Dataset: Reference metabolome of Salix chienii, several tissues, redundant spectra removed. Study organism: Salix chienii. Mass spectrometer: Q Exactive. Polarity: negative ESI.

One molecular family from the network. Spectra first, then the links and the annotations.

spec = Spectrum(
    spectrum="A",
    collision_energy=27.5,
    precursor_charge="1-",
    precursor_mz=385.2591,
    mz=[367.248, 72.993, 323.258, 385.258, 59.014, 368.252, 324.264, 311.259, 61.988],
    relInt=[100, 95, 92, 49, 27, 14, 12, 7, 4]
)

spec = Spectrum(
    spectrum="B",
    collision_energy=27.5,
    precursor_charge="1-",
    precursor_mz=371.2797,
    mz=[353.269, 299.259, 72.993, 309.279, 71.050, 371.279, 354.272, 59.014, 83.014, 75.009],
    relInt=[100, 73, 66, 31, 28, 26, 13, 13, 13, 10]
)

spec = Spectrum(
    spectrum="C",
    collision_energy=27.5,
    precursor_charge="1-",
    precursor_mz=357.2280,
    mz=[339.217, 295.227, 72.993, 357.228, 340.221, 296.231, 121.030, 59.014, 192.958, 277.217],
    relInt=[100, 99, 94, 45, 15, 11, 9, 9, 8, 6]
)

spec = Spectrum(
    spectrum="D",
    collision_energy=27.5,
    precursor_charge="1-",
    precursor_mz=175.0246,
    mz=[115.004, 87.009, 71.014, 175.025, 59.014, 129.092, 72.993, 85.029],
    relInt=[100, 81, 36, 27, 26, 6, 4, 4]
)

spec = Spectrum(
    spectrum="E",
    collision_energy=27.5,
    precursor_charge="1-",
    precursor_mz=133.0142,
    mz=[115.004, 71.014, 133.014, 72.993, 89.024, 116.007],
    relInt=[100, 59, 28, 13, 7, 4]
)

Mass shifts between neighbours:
A - E: 252.245 (+C17H32O)
C - E: 224.214 (+C15H28O)
D - E: 42.010 (+C2H2O)
A - B: 13.979 (+O -H2)

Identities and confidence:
E: Putatively Malic acid (C4H6O5, [M-H]-): O=C(O)CC(O)C(=O)O
A: C21H37O6-; most likely C21H38O6 as [M-H]-. No structure assigned.
C: C19H33O6-; most likely C19H34O6 as [M-H]-. No structure assigned. Estimated probability 0.99.
D: Level 2: Ascorbic acid | C6H8O6 | [M-H]- | O=C1OC(C(O)CO)C(O)=C1O Alternative with the same formula: OCC(O)c1oc(O)c(O)c1O.
B: C21H39O5-; most likely C21H40O5 as [M-H]-. No structure assigned.
